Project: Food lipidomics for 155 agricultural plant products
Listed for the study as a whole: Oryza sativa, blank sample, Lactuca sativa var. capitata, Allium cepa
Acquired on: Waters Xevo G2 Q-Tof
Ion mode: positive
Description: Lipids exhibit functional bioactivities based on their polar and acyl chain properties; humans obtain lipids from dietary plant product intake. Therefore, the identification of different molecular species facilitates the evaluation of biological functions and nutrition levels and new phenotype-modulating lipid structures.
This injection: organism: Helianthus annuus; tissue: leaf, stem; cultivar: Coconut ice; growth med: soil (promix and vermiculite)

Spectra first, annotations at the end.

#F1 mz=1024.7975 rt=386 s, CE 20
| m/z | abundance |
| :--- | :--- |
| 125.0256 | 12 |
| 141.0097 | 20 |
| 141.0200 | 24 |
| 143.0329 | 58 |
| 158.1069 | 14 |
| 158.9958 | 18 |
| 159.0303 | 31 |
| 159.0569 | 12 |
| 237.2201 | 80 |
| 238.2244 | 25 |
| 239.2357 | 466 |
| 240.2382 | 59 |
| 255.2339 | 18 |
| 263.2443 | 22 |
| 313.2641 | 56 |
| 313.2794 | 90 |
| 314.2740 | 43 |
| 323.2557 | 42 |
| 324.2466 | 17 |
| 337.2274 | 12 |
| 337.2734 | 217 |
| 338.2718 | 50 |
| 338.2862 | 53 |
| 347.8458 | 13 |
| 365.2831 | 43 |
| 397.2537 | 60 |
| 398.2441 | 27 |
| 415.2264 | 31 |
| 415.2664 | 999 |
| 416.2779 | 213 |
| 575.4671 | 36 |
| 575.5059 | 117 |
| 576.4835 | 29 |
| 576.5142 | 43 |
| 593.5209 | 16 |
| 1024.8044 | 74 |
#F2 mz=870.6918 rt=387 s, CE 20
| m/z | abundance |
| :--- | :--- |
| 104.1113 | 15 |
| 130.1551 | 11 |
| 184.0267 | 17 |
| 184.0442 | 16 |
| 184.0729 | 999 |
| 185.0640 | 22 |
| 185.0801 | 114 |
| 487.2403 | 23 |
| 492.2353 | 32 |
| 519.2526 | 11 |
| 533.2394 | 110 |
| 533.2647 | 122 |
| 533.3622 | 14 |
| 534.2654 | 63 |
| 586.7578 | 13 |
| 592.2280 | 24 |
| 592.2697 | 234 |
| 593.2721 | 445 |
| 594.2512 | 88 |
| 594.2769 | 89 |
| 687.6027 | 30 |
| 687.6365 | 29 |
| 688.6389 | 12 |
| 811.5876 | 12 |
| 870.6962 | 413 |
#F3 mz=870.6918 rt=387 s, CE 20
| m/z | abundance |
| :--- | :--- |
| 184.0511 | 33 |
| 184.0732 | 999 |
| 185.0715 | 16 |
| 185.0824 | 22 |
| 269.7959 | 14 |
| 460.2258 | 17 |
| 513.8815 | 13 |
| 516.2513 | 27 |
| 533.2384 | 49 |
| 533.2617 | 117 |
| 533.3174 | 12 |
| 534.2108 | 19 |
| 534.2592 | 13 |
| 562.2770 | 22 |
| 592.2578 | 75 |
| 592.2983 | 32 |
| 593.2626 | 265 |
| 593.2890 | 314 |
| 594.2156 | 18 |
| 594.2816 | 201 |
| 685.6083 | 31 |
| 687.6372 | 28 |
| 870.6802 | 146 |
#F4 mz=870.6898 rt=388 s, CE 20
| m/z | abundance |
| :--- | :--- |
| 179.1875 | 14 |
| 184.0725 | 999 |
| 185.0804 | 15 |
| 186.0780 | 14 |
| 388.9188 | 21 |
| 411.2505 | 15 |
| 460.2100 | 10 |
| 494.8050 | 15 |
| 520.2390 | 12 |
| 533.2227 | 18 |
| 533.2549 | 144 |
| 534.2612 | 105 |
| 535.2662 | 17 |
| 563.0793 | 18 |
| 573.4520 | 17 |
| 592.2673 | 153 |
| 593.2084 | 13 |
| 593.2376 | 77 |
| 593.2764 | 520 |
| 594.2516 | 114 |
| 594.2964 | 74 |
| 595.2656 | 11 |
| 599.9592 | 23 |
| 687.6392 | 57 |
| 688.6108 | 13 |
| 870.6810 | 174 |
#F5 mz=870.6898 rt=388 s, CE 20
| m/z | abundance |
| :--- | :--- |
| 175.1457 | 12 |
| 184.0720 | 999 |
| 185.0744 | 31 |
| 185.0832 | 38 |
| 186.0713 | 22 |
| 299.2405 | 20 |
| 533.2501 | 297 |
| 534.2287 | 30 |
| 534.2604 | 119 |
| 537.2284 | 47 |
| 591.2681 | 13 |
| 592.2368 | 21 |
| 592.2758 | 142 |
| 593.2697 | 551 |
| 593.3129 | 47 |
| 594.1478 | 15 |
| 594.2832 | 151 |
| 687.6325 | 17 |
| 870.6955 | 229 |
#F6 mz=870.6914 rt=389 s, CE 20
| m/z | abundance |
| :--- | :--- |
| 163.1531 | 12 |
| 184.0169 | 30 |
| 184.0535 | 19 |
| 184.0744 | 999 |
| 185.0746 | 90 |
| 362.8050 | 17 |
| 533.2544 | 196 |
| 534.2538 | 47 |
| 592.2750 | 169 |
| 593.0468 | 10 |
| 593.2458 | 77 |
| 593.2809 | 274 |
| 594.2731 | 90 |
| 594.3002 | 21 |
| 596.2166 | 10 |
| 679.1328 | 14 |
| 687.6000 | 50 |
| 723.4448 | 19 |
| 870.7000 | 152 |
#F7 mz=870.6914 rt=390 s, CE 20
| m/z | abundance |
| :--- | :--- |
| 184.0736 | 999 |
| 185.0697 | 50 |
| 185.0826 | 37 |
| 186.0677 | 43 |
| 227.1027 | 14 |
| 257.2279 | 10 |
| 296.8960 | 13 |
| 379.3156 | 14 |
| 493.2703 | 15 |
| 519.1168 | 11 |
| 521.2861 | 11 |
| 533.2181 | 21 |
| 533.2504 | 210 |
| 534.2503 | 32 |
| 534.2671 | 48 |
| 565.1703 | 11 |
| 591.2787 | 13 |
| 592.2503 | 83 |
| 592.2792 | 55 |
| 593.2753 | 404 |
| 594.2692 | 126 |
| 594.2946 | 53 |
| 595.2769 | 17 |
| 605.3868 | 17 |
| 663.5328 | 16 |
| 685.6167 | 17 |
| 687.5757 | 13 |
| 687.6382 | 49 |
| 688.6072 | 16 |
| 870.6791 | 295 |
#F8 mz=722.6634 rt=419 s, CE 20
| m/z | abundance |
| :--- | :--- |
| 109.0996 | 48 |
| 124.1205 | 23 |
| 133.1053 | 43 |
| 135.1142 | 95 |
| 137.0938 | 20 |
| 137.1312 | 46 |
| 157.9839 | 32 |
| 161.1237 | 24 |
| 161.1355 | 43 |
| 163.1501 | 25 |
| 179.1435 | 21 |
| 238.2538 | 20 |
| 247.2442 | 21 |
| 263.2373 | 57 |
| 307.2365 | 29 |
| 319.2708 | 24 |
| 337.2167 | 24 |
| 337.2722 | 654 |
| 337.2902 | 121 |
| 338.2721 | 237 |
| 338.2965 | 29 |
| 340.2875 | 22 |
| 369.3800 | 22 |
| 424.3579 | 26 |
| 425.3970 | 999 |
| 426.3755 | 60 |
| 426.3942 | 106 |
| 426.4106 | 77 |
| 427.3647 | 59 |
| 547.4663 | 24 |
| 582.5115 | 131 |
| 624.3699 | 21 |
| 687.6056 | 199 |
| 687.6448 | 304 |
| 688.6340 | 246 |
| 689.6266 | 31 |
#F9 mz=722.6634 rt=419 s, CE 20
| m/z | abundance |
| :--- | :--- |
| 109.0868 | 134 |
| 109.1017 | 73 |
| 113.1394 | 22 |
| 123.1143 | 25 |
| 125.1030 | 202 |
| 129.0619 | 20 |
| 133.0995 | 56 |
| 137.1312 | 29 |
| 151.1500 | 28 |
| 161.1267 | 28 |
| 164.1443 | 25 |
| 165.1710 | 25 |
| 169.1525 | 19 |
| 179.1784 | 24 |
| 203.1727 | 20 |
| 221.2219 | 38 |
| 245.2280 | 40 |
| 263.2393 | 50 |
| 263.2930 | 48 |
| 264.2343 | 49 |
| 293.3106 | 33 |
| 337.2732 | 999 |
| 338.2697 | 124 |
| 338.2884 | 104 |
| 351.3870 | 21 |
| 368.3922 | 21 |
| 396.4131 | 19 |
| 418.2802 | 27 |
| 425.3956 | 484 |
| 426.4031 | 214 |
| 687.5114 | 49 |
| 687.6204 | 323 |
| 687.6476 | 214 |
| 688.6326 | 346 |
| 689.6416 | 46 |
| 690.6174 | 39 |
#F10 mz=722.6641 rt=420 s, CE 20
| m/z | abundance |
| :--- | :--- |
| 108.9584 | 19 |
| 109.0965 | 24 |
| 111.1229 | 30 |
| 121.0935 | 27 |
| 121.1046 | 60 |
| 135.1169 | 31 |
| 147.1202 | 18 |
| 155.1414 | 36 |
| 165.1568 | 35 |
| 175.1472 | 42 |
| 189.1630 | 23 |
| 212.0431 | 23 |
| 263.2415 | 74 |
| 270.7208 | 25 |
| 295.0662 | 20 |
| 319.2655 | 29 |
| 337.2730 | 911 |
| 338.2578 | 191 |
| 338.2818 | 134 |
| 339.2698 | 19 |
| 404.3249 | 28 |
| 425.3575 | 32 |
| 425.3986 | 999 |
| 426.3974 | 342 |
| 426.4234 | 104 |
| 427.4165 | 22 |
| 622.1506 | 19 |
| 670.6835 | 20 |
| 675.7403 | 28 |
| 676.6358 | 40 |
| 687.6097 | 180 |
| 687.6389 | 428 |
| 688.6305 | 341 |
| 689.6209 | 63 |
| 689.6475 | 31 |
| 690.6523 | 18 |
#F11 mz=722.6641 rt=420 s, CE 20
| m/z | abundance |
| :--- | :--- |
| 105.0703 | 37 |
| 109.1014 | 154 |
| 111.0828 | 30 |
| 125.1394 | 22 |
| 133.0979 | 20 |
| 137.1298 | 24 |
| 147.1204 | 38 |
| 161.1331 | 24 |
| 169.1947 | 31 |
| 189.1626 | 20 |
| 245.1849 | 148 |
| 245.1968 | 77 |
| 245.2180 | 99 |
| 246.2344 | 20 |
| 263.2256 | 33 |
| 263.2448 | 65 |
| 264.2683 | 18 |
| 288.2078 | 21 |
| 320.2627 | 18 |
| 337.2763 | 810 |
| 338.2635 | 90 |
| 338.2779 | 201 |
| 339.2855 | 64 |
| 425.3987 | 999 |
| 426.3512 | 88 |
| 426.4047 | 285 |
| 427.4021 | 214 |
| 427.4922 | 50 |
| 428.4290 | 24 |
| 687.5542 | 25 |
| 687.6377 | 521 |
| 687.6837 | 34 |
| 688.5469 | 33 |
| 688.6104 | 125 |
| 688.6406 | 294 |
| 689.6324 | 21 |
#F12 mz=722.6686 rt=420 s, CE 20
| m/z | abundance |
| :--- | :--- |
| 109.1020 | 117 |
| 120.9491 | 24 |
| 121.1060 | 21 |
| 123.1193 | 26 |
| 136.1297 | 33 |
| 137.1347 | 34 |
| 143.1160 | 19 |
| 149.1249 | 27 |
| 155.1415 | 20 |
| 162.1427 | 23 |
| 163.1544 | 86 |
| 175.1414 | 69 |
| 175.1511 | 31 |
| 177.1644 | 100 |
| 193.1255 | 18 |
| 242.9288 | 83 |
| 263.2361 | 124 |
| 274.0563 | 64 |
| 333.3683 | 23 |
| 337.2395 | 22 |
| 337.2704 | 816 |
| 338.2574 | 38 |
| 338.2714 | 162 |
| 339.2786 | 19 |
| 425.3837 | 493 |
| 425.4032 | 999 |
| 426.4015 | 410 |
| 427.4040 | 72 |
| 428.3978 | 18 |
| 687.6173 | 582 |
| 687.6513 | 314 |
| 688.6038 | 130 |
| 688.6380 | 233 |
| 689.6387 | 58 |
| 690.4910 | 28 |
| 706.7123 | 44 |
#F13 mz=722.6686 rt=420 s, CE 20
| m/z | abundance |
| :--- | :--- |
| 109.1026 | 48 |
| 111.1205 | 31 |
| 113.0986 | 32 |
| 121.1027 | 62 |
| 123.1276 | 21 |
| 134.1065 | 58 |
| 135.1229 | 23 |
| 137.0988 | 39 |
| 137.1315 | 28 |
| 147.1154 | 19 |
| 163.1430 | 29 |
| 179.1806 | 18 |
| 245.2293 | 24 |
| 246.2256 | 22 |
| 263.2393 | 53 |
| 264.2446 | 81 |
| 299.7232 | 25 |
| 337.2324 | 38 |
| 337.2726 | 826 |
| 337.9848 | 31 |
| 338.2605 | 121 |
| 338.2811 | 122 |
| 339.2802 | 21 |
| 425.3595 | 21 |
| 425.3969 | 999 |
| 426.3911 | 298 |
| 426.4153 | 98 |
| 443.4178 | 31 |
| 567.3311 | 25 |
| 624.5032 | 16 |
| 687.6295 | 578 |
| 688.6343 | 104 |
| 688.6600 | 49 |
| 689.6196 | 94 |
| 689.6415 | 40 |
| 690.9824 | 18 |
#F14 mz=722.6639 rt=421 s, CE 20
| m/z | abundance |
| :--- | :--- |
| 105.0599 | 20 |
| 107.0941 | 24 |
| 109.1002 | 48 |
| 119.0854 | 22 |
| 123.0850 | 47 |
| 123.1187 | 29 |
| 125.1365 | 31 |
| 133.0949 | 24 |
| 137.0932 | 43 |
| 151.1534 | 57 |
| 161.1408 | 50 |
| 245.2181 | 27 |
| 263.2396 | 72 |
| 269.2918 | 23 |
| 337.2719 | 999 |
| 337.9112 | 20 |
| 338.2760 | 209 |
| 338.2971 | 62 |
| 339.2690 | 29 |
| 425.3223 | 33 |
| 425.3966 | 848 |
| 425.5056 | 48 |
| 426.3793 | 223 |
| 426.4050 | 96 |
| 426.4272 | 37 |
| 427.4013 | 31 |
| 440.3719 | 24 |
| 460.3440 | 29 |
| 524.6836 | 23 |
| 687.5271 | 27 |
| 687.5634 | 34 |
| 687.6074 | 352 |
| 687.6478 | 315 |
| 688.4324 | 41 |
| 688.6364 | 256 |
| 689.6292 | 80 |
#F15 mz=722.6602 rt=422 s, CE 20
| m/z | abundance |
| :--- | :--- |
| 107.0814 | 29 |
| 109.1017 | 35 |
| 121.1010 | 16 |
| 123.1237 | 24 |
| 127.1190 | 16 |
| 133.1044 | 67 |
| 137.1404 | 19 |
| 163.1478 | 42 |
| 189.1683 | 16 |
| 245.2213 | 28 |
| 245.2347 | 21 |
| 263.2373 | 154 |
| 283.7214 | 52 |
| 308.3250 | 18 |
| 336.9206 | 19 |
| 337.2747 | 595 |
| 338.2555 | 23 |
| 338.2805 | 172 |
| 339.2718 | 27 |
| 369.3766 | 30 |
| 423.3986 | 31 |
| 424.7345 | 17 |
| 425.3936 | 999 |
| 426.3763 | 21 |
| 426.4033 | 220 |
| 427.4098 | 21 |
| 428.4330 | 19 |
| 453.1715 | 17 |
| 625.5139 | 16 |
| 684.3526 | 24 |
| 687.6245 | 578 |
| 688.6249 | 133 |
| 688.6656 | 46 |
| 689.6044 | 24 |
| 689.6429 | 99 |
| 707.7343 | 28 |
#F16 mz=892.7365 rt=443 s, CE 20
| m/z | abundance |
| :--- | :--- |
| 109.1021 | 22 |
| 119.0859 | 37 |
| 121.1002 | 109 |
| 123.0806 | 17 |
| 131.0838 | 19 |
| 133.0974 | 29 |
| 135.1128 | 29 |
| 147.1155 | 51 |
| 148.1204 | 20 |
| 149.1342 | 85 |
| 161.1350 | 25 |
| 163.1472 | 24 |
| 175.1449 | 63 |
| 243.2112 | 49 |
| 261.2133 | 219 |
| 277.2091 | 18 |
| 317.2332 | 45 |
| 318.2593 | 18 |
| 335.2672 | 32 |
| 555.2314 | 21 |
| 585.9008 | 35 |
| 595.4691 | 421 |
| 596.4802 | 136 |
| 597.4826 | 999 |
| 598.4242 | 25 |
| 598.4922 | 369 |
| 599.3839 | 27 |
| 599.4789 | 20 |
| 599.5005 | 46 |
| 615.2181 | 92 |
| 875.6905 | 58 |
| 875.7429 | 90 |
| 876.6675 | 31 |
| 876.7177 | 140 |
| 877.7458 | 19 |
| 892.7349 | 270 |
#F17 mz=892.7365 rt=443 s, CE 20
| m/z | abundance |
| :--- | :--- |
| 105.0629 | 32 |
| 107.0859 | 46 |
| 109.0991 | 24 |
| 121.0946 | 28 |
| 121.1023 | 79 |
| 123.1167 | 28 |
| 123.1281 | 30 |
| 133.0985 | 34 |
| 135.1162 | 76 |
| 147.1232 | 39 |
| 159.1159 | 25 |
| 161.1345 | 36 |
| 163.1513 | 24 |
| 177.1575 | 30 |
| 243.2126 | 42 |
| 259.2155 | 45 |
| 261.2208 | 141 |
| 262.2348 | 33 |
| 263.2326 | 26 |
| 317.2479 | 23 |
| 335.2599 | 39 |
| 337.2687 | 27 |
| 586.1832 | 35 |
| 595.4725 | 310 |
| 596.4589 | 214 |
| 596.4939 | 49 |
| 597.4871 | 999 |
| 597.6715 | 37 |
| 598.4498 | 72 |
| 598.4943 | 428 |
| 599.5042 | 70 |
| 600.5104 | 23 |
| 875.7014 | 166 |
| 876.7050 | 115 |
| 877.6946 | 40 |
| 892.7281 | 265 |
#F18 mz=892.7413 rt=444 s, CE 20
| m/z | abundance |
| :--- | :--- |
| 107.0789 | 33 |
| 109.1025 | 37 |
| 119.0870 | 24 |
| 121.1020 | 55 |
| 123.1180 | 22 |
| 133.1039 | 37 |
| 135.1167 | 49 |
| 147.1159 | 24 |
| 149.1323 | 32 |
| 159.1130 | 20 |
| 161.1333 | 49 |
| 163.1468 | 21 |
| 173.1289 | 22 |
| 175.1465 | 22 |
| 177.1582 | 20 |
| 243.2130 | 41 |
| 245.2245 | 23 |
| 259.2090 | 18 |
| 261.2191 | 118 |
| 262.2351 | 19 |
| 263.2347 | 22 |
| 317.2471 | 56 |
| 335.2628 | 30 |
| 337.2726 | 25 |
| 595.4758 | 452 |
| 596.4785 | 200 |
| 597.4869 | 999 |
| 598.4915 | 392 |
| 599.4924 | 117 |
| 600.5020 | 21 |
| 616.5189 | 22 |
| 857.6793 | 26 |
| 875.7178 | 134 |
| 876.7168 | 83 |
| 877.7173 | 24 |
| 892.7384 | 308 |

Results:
F1 (1024.7975): Composition C59H110NO12+; not identified further. Class: Organooxygen compounds.
Assigned peaks: 143.0329 C6H7O4+; 237.2201 C16H29O+; 239.2357 C16H31O+; 323.2557 C20H35O3+; 337.2734 C21H37O3+; 338.2718 C20H36NO3+; 338.2862 C24H36N+; 365.2831 C26H37O+; 397.2537 C29H33O+; 416.2779 C25H38NO4+; 575.5059 C37H67O4+; 576.5142 C33H70NO6+; 1024.8044 C59H110NO12+ precursor
F2 (870.6918): [M+H]+ of PC 42:2, C50H96NO8P (rule-based lipid annotation).
Assigned peaks: 184.0729 C5H15NO4P+; 185.0801 C9H13O4+; 870.6962 C50H97NO8P+ precursor
F3 (870.6918): Lipid: PC 42:2 (C50H96NO8P, [M+H]+).
Assigned peaks: 184.0732 C5H15NO4P+
F4 (870.6898): Fragments are those of a phosphatidylcholine. Mass fits PC 42:2, C50H96NO8P, as [M+H]+.
Assigned peaks: 184.0725 C5H15NO4P+
F5 (870.6898): PC 42:2, C50H96NO8P, [M+H]+; phosphatidylcholine by its class-specific fragments.
Assigned peaks: 184.0720 C5H15NO4P+; 870.6955 C50H97NO8P+ precursor
F6 (870.6914): phosphatidylcholine; PC 42:2; C50H96NO8P; [M+H]+.
F7 (870.6914): Level 3: PC 42:2 | C50H96NO8P | [M+H]+.
F8 (722.6634): Composition C45H88NO5+; not identified further. Class: Glycerolipids.
Assigned peaks: 109.0996 C8H13+; 137.1312 C10H17+; 263.2373 C18H31O+; 337.2722 C21H37O3+; 337.2902 C25H37+; 338.2721 C20H36NO3+; 425.3970 C27H53O3+; 426.3942 C26H52NO3+; 582.5115 C35H68NO5+
F9 (722.6634): Composition C45H88NO5+; not identified further.
Assigned peaks: 109.1017 C8H13+; 133.0995 C10H13+; 263.2393 C18H31O+; 264.2343 C17H30NO+; 337.2732 C21H37O3+; 338.2697 C20H36NO3+; 425.3956 C27H53O3+
F10 (722.6641): Composition C45H88NO5+; not identified further. Class: Glycerolipids.
Assigned peaks: 175.1472 C13H19+; 337.2730 C21H37O3+; 425.3986 C27H53O3+; 426.3974 C26H52NO3+; 688.6305 C44H82NO4+
F11 (722.6641): Composition C45H88NO5+; not identified further. Class: Glycerolipids. Confidence 1.00.
Assigned peaks: 109.1014 C8H13+; 339.2855 C21H39O3+; 425.3987 C27H53O3+
F12 (722.6686): Composition C45H88NO5+; not identified further. Class: Glycerolipids.
Assigned peaks: 109.1020 C8H13+; 177.1644 C13H21+; 263.2361 C18H31O+; 337.2704 C21H37O3+; 425.4032 C27H53O3+
F13 (722.6686): Composition C45H88NO5+; not identified further. Confidence 1.00.
Assigned peaks: 109.1026 C8H13+; 121.1027 C9H13+; 263.2393 C18H31O+; 337.2726 C21H37O3+; 425.3969 C27H53O3+; 426.3911 C26H52NO3+; 687.6295 C45H83O4+
F14 (722.6639): Composition C45H88NO5+; not identified further. Class: Glycerolipids.
Assigned peaks: 109.1002 C8H13+; 263.2396 C18H31O+; 337.2719 C21H37O3+; 425.3966 C27H53O3+
F15 (722.6602): DG 18:2_24:0, C45H84O5, [M+NH4]+; diacylglycerol by its class-specific fragments.
Assigned peaks: 163.1478 C12H19+; 263.2373 C18H31O+; 337.2747 C21H37O3+; 687.6245 C45H83O4+
F16 (892.7365): triacylglycerol; TG 54:8; C57H94O6; [M+NH4]+.
Assigned peaks: 121.1002 C9H13+; 147.1155 C11H15+; 149.1342 C11H17+; 243.2112 C18H27+; 317.2332 C17H33O5+; 595.4691 C39H63O4+; 597.4826 C39H65O4+; 599.5005 C39H67O4+; 892.7349 C57H98NO6+ precursor
F17 (892.7365): Level 3: TG 54:8 | C57H94O6 | [M+NH4]+.
Assigned peaks: 107.0859 C8H11+; 121.1023 C9H13+; 135.1162 C10H15+; 243.2126 C18H27+; 261.2208 C18H29O+; 595.4725 C39H63O4+; 596.4939 C35H66NO6+; 597.4871 C39H65O4+; 598.4498 C37H60NO5+; 599.5042 C39H67O4+; 876.7050 C56H94NO6+
F18 (892.7413): triacylglycerol; TG 54:8; C57H94O6; [M+NH4]+.
Assigned peaks: 121.1020 C9H13+; 135.1167 C10H15+; 161.1333 C12H17+; 243.2130 C18H27+; 261.2191 C18H29O+; 317.2471 C21H33O2+; 595.4758 C39H63O4+; 597.4869 C39H65O4+; 875.7178 C57H95O6+; 892.7384 C57H98NO6+ precursor
